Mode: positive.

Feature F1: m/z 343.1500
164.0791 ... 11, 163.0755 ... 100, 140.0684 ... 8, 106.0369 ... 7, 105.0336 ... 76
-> Not annotated. RT 0.7 min.

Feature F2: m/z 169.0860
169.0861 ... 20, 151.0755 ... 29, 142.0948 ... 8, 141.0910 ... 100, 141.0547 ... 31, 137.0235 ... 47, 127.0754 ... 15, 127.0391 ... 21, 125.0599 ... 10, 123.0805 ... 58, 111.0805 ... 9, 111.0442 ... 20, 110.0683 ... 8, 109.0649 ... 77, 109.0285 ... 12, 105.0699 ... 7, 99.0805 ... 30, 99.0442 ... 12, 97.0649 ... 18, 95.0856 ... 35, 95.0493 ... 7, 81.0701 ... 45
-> The ion is C9H13O3+. Confidence 1.00. RT 0.8 min.
Peak formulas, by exact mass: 169.0861 = C9H13O3+ (precursor) | 151.0755 = C9H11O2+ (loss of H2O) | 141.0910 = C8H13O2+ (loss of CO) | 141.0547 = C7H9O3+ (loss of C2H4) | 127.0754 = C7H11O2+ (loss of C2H2O) | 127.0391 = C6H7O3+ (loss of C3H6) | 125.0599 = C7H9O2+ (loss of C2H4O) | 123.0805 = C8H11O+ (loss of CH2O2) | 111.0805 = C7H11O+ (loss of C2H2O2) | 111.0442 = C6H7O2+ (loss of C3H6O) | 109.0649 = C7H9O+ (loss of C2H4O2) | 109.0285 = C6H5O2+ (loss of C3H8O) | 105.0699 = C8H9+ (loss of CH2O2 + H2O) | 99.0805 = C6H11O+ (loss of C3H2O2) | 99.0442 = C5H7O2+ (loss of C4H6O) | 97.0649 = C6H9O+ (loss of C3H4O2) | 95.0856 = C7H11+ (loss of C2H2O3) | 95.0493 = C6H7O+ (loss of C3H6O2) | 81.0701 = C6H9+ (loss of C3H4O3)

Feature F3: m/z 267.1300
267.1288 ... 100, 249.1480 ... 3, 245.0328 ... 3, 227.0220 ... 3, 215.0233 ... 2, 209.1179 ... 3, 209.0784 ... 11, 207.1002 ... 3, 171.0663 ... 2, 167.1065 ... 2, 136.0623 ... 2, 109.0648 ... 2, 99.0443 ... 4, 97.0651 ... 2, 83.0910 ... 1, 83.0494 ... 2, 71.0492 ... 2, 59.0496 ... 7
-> Not annotated. RT 0.8 min.

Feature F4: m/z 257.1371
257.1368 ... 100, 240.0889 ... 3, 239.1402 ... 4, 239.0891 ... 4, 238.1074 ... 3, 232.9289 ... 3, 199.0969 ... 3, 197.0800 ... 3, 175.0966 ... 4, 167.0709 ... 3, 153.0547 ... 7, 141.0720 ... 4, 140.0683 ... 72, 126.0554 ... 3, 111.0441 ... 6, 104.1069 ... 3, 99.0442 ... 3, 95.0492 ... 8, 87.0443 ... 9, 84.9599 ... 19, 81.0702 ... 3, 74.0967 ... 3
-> Unassigned. RT 0.5 min.

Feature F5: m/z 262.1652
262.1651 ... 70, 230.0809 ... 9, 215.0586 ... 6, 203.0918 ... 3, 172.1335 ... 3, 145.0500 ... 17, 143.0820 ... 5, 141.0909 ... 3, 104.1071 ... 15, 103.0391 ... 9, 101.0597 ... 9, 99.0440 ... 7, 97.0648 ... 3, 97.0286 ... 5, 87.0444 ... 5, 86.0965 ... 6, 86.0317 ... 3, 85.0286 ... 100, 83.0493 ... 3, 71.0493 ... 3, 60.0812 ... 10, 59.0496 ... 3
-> CAR 5:0;O, C12H23NO5, [M+H]+; acylcarnitine by its class-specific fragments. The places of the oxygens and of any double bond are not determined. RT 0.4 min.
Peak formulas, by exact mass: 262.1651 = C12H24NO5+ (precursor) | 145.0500 = C6H9O4+ | 104.1071 = C5H14NO+ | 103.0391 = C4H7O3+ | 101.0597 = C5H9O2+ | 99.0440 = C5H7O2+ | 97.0286 = C5H5O2+ | 87.0444 = C4H7O2+ | 86.0965 = C5H12N+ | 85.0286 = C4H5O2+ | 60.0812 = C3H10N+

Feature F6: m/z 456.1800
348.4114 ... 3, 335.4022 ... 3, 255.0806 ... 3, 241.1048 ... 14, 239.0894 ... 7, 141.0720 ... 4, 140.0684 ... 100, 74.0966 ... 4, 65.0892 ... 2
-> Unknown. RT 0.5 min.

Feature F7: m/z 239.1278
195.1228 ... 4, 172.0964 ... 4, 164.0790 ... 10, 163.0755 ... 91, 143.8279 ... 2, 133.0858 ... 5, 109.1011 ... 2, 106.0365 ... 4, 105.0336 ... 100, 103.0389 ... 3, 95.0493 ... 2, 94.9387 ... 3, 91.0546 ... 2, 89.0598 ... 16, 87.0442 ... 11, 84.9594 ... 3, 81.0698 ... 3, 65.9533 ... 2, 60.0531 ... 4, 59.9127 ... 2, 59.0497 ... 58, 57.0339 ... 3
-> C13H19O4+; most likely C13H18O4 as [M+H]+. No structure assigned. Confidence 0.97. RT 0.1 min.
Possible structures for C13H18O4 [M+H]+ (probability): 2-[2-(2-methoxyethoxy)ethoxy]-1-phenylethanone, COCCOCCOCC(=O)c1ccccc1 0.14 | 1-(2-hydroxypropoxy)propan-2-yl benzoate, CC(O)COCC(C)OC(=O)c1ccccc1 0.09 | not listed 0.77
Peak formulas, by exact mass: 163.0755 = C10H11O2+ (loss of C3H8O2) | 133.0858 = C6H13O3+ | 105.0336 = C7H5O+ | 89.0598 = C4H9O2+ | 87.0442 = C4H7O2+ | 59.0497 = C3H7O+

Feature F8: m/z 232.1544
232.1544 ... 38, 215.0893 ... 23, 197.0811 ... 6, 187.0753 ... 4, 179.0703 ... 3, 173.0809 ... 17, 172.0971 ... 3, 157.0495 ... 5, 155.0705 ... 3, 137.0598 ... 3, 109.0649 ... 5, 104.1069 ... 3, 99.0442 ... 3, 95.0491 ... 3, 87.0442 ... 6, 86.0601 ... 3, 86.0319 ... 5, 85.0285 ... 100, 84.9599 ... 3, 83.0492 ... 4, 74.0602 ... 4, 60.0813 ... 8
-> Lipid: CAR 4:0 (C11H21NO4, [M+H]+). RT 0.6 min.
Peak formulas, by exact mass: 232.1544 = C11H22NO4+ (precursor) | 173.0809 = C8H13O4+ (loss of C3H9N) | 109.0649 = C7H9O+ | 87.0442 = C4H7O2+ | 85.0285 = C4H5O2+ | 83.0492 = C5H7O+ | 74.0602 = C3H8NO+ | 60.0813 = C3H10N+

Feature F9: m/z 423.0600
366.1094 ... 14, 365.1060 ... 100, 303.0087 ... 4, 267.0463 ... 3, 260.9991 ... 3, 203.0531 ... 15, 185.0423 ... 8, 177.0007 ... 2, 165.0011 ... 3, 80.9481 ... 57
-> No annotation. RT 0.3 min.

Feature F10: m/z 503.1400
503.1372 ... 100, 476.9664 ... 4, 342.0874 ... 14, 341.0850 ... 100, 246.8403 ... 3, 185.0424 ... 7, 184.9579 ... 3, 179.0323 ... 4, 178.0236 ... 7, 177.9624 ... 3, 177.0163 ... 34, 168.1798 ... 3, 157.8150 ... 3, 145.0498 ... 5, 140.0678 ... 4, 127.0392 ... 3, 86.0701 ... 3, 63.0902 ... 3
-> C19H28NaO14+; most likely C19H28O14 as [M+Na]+. No structure assigned. Likely class: Organooxygen compounds. Confidence 0.97. RT 0.4 min.
Possible structures for C19H28O14 [M+Na]+ (probability): COc1cc(O)cc(OC2OC(CO)C(O)C(O)C2O)c1OC1OC(CO)C(O)C(O)C1O (in silico) 0.11 | COc1c(OC2OC(CO)C(O)C(O)C2O)ccc(OC2OC(CO)C(O)C(O)C2O)c1O (in silico) 0.04 | COc1cc(OC2OC(CO)C(O)C(O)C2O)cc(O)c1OC1OC(CO)C(O)C(O)C1O (in silico) 0.04 | not listed 0.81
Peak formulas, by exact mass: 503.1372 = C19H28NaO14+ (precursor) | 341.0850 = C13H18NaO9+ | 185.0424 = C6H10NaO5+ | 179.0323 = C7H8NaO4+ | 177.0163 = C7H6NaO4+ | 145.0498 = C6H9O4+

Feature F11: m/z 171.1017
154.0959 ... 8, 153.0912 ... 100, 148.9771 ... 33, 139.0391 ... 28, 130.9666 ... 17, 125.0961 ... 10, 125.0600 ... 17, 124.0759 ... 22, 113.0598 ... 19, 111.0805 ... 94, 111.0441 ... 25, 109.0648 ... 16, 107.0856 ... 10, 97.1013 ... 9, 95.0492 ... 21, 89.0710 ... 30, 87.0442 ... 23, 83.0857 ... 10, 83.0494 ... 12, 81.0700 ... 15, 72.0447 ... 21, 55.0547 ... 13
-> C9H15O3+; most likely C9H14O3 as [M+H]+. No structure assigned. Confidence 0.90. RT 0.6 min.
Peak formulas, by exact mass: 153.0912 = C9H13O2+ (loss of H2O) | 125.0961 = C8H13O+ (loss of CH2O2) | 125.0600 = C7H9O2+ (loss of C2H6O) | 113.0598 = C6H9O2+ (loss of C3H6O) | 111.0805 = C7H11O+ (loss of C2H4O2) | 111.0441 = C6H7O2+ (loss of C3H8O) | 109.0648 = C7H9O+ (loss of C2H6O2) | 107.0856 = C8H11+ (loss of CH2O2 + H2O) | 97.1013 = C7H13+ (loss of C2H2O3) | 95.0492 = C6H7O+ (loss of C3H8O2) | 87.0442 = C4H7O2+ (loss of C5H8O) | 83.0857 = C6H11+ (loss of C3H4O3) | 83.0494 = C5H7O+ (loss of C4H8O2) | 81.0700 = C6H9+ (loss of C3H6O3) | 55.0547 = C4H7+

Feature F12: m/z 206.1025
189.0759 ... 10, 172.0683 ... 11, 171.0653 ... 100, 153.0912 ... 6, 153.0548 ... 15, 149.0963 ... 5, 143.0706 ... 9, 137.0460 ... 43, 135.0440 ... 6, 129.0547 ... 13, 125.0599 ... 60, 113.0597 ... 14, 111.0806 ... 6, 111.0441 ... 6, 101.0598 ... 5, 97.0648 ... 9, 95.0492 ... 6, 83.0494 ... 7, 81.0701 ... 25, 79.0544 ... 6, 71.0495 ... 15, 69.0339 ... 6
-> C8H16NO5+; most likely C8H12O5 as [M+NH4]+. No structure assigned. Confidence 0.97. RT 0.5 min.
Peak formulas, by exact mass: 189.0759 = C8H13O5+ (loss of NH3) | 171.0653 = C8H11O4+ (loss of H2O + NH3) | 153.0548 = C8H9O3+ (loss of 2 H2O + NH3) | 143.0706 = C7H11O3+ (loss of CH5NO2) | 135.0440 = C8H7O2+ (loss of H9NO3) | 129.0547 = C6H9O3+ (loss of C2H7NO2) | 125.0599 = C7H9O2+ (loss of CH7NO3) | 113.0597 = C6H9O2+ (loss of C2H7NO3) | 111.0806 = C7H11O+ (loss of CH5NO4) | 111.0441 = C6H7O2+ (loss of C2H9NO3) | 101.0598 = C5H9O2+ | 97.0648 = C6H9O+ | 95.0492 = C6H7O+ | 83.0494 = C5H7O+ | 81.0701 = C6H9+ | 79.0544 = C6H7+ | 71.0495 = C4H7O+ | 69.0339 = C4H5O+

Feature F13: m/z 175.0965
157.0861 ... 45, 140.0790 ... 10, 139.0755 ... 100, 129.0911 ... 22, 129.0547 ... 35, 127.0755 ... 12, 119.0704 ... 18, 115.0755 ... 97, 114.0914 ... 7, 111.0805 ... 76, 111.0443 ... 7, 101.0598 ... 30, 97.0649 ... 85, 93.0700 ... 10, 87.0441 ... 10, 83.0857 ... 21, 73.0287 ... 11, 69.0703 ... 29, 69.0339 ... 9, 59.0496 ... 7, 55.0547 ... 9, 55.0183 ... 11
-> The ion is C8H15O4+. Confidence 1.00. RT 0.5 min.
Peak formulas, by exact mass: 157.0861 = C8H13O3+ (loss of H2O) | 139.0755 = C8H11O2+ (loss of 2 H2O) | 129.0911 = C7H13O2+ (loss of CH2O2) | 129.0547 = C6H9O3+ (loss of C2H6O) | 127.0755 = C7H11O2+ (loss of CH4O2) | 119.0704 = C5H11O3+ (loss of C3H4O) | 115.0755 = C6H11O2+ (loss of C2H4O2) | 111.0805 = C7H11O+ (loss of CH2O2 + H2O) | 111.0443 = C6H7O2+ (loss of C2H8O2) | 101.0598 = C5H9O2+ (loss of C3H6O2) | 97.0649 = C6H9O+ (loss of C2H6O3) | 93.0700 = C7H9+ (loss of CH6O4) | 87.0441 = C4H7O2+ (loss of C4H8O2) | 83.0857 = C6H11+ (loss of C2H4O4) | 73.0287 = C3H5O2+ | 69.0703 = C5H9+ | 69.0339 = C4H5O+ | 59.0496 = C3H7O+ | 55.0547 = C4H7+ | 55.0183 = C3H3O+

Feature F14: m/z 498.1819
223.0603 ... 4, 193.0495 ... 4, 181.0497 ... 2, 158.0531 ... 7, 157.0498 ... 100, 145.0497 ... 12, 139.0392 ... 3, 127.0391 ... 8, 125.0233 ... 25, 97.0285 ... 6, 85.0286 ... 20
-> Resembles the [M+NH4]+ spectrum of Orcinol gentiobioside (Cc1cc(O)cc(OC2OC(COC3OC(CO)C(O)C(O)C3O)C(O)C(O)C2O)c1, m/z 466.1919); the precursor differs by +O2. (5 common, 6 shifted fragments) So [M+NH4]+ of C19H28O14. The link is tentative. RT 0.4 min.
Peak formulas, by exact mass: 223.0603 = C11H11O5+ | 181.0497 = C9H9O4+ | 157.0498 = C7H9O4+ | 145.0497 = C6H9O4+ | 139.0392 = C7H7O3+ | 127.0391 = C6H7O3+ | 97.0285 = C5H5O2+ | 85.0286 = C4H5O2+

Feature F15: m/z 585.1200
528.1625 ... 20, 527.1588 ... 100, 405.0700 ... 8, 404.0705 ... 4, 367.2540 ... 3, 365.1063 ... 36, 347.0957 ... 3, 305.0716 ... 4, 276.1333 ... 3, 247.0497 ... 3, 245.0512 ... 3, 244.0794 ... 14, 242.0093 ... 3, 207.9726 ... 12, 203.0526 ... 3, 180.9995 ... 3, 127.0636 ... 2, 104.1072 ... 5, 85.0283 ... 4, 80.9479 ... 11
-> Unknown. RT 0.3 min.

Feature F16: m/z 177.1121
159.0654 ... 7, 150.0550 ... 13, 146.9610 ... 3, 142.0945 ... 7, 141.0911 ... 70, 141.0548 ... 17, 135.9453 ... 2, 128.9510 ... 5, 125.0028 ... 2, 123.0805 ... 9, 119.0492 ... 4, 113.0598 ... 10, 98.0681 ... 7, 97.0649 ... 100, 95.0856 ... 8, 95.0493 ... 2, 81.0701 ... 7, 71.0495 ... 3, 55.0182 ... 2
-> C8H17O4+; most likely C8H16O4 as [M+H]+. No structure assigned. Confidence 0.97. RT 0.6 min.
Peak formulas, by exact mass: 141.0911 = C8H13O2+ (loss of 2 H2O) | 123.0805 = C8H11O+ (loss of 3 H2O) | 113.0598 = C6H9O2+ (loss of C2H8O2) | 97.0649 = C6H9O+ (loss of C2H8O3) | 95.0856 = C7H11+ (loss of CH6O4) | 81.0701 = C6H9+ (loss of C2H8O4)

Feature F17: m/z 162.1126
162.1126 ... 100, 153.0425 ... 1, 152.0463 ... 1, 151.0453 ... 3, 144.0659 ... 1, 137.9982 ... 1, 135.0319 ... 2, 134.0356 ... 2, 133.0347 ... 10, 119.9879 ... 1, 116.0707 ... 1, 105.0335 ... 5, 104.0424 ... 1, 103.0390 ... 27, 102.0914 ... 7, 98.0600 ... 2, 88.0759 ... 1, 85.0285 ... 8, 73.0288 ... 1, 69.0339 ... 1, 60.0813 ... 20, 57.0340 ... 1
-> The ion is C7H16NO3+. Confidence 1.00. RT 0.2 min.
Peak formulas, by exact mass: 162.1126 = C7H16NO3+ (precursor) | 116.0707 = C5H10NO2+ (loss of C2H6O) | 103.0390 = C4H7O3+ (loss of C3H9N) | 102.0914 = C5H12NO+ (loss of C2H4O2) | 98.0600 = C5H8NO+ (loss of C2H8O2) | 85.0285 = C4H5O2+ (loss of C3H11NO) | 69.0339 = C4H5O+ (loss of C3H11NO2) | 60.0813 = C3H10N+

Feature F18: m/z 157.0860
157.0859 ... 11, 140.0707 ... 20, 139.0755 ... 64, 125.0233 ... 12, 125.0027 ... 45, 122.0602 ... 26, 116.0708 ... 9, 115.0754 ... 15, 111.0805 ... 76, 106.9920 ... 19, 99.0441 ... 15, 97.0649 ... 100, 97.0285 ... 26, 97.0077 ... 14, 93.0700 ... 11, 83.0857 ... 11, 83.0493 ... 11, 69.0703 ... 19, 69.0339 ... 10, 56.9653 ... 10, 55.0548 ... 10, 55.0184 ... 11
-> The ion is C8H13O3+. Confidence 1.00. RT 0.4 min.
Peak formulas, by exact mass: 157.0859 = C8H13O3+ (precursor) | 139.0755 = C8H11O2+ (loss of H2O) | 115.0754 = C6H11O2+ (loss of C2H2O) | 111.0805 = C7H11O+ (loss of CH2O2) | 99.0441 = C5H7O2+ (loss of C3H6O) | 97.0649 = C6H9O+ (loss of C2H4O2) | 97.0285 = C5H5O2+ (loss of C3H8O) | 93.0700 = C7H9+ (loss of CH2O2 + H2O) | 83.0857 = C6H11+ (loss of C2H2O3) | 83.0493 = C5H7O+ (loss of C3H6O2) | 69.0703 = C5H9+ (loss of C3H4O3) | 69.0339 = C4H5O+ (loss of C4H8O2) | 55.0548 = C4H7+ | 55.0184 = C3H3O+

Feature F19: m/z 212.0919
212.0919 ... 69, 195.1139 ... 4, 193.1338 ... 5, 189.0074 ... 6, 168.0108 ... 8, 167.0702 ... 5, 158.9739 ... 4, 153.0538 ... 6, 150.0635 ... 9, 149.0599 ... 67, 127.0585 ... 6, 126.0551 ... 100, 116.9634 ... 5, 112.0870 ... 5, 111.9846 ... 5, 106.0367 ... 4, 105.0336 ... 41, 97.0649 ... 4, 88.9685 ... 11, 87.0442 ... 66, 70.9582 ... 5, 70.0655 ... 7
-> The ion is C10H14NO4+. Likely class: Pyridines and derivatives. Confidence 0.99. RT 0.4 min.
Possible structures for C10H13NO4 [M+H]+ (probability): 4-(3-hydroxy-2-methyl-4-oxo-1-pyridinyl)butanoic acid, Cc1c(O)c(=O)ccn1CCCC(=O)O 0.27 | not listed 0.73
Peak formulas, by exact mass: 212.0919 = C10H14NO4+ (precursor) | 167.0702 = C9H11O3+ (loss of CH3NO) | 153.0538 = C8H9O3+ (loss of C2H5NO) | 149.0599 = C9H9O2+ (loss of CH5NO2) | 126.0551 = C6H8NO2+ (loss of C4H6O2) | 105.0336 = C7H5O+ | 97.0649 = C6H9O+ | 87.0442 = C4H7O2+ | 70.0655 = C4H8N+

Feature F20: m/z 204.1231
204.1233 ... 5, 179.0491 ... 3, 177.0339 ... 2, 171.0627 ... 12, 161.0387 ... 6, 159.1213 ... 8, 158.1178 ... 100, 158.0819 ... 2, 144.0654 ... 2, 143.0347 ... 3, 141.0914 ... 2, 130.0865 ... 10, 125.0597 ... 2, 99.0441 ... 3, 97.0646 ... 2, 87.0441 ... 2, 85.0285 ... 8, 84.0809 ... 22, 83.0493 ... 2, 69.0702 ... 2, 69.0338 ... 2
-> The ion is C9H18NO4+. Likely class: Carboxylic acids and derivatives. Confidence 1.00. RT 0.4 min.
Peak formulas, by exact mass: 204.1233 = C9H18NO4+ (precursor) | 158.1178 = C8H16NO2+ (loss of CH2O2) | 130.0865 = C6H12NO2+ (loss of C3H6O2) | 85.0285 = C4H5O2+ | 84.0809 = C5H10N+

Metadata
Species: Homo sapiens
MS platform: Q Exactive
Method: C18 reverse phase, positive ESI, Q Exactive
Material: oral cavity swab
Time: day 5
Extract: ethanol-water (9:1)
MassIVE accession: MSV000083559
